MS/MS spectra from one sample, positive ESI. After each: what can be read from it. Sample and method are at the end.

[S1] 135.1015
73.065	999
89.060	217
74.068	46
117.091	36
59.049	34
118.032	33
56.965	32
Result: The ion is C6H15O3+. Class: Organooxygen compounds. Retention time: 0.9 min.
Peaks: 73.065 C4H9O+ | 89.060 C4H9O2+

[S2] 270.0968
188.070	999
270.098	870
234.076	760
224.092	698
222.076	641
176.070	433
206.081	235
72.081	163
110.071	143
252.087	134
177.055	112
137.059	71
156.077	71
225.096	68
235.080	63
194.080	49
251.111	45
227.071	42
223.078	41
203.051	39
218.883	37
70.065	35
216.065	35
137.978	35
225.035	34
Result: Ion C12H16NO6+, likely [M+H]+ of C12H15NO6; structure open. Class: Tetrahydroisoquinolines. Retention time: 1.3 min.
Peaks: 72.081 C4H10N+ | 137.059 C8H9O2+ | 176.070 C10H10NO2+ | 177.055 C10H9O3+ | 188.070 C11H10NO2+ | 194.080 C10H12NO3+ | 206.081 C11H12NO3+ | 222.076 C11H12NO4+ | 224.092 C11H14NO4+ | 234.076 C12H12NO4+ | 252.087 C12H14NO5+ | 270.098 C12H16NO6+ (precursor)
Possible structures for C12H15NO6 [M+H]+ (probability): O=C(O)C1Cc2cc(O)c(O)cc2C(C(O)CO)N1 (34%) | O=C(O)C1Cc2cc(O)c(O)cc2C(CO)(CO)N1 (in silico) (3%) | not listed (63%)

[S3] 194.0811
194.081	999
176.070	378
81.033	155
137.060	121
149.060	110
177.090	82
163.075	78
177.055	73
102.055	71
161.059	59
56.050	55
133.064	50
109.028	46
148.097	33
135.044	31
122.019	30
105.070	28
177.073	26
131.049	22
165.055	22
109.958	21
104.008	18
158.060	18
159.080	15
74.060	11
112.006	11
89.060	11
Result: The ion is C10H12NO3+. Retention time: 1.3 min.
Peaks: 56.050 C3H6N+ | 81.033 C5H5O+ | 102.055 C4H8NO2+ | 105.070 C8H9+ | 109.028 C6H5O2+ | 131.049 C9H7O+ | 133.064 C9H9O+ | 135.044 C8H7O2+ | 137.060 C8H9O2+ | 149.060 C9H9O2+ | 158.060 C10H8NO+ | 165.055 C9H9O3+ | 176.070 C10H10NO2+ | 177.055 C10H9O3+ | 194.081 C10H12NO3+ (precursor)

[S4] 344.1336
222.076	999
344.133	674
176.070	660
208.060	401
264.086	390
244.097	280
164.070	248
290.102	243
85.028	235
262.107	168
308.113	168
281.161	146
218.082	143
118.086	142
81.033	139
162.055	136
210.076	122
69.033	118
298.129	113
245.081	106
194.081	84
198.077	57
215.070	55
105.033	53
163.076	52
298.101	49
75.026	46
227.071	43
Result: Ion C15H22NO8+, likely [M+H]+ of C15H21NO8; structure open. Retention time: 1.3 min.
Peaks: 69.033 C4H5O+ | 81.033 C5H5O+ | 85.028 C4H5O2+ | 105.033 C7H5O+ | 118.086 C5H12NO2+ | 162.055 C9H8NO2+ | 163.076 C10H11O2+ | 164.070 C9H10NO2+ | 176.070 C10H10NO2+ | 194.081 C10H12NO3+ | 198.077 C9H12NO4+ | 208.060 C10H10NO4+ | 210.076 C10H12NO4+ | 215.070 C13H11O3+ | 218.082 C12H12NO3+ | 222.076 C11H12NO4+ | 227.071 C14H11O3+ | 244.097 C14H14NO3+ | 245.081 C14H13O4+ | 262.107 C14H16NO4+ | 264.086 C13H14NO5+ | 290.102 C15H16NO5+ | 298.129 C14H20NO6+ | 308.113 C15H18NO6+ | 344.133 C15H22NO8+ (precursor)

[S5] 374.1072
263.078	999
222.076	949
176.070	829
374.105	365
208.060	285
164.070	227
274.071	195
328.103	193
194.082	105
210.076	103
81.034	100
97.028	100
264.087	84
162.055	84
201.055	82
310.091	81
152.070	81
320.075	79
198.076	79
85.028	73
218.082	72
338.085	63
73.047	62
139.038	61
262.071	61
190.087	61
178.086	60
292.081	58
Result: The ion is C15H20NO10+. Class: Carboxylic acids and derivatives. Retention time: 1.3 min.
Peaks: 81.034 C5H5O+ | 85.028 C4H5O2+ | 97.028 C5H5O2+ | 139.038 C7H7O3+ | 152.070 C8H10NO2+ | 162.055 C9H8NO2+ | 164.070 C9H10NO2+ | 176.070 C10H10NO2+ | 178.086 C10H12NO2+ | 190.087 C11H12NO2+ | 194.082 C10H12NO3+ | 198.076 C9H12NO4+ | 201.055 C12H9O3+ | 208.060 C10H10NO4+ | 210.076 C10H12NO4+ | 218.082 C12H12NO3+ | 222.076 C11H12NO4+ | 262.071 C13H12NO5+ | 263.078 C13H13NO5+• | 264.087 C13H14NO5+ | 274.071 C14H12NO5+ | 292.081 C14H14NO6+ | 310.091 C14H16NO7+ | 320.075 C15H14NO7+ | 328.103 C14H18NO8+ | 374.105 C15H20NO10+ (precursor)

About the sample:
The study covers: Aspergillaceae sp., Meruliaceae sp.
Mass spectrometer: Q Exactive Plus
Extract: 50/50 methanol/water
Material: unwetted wood shavings
Dataset: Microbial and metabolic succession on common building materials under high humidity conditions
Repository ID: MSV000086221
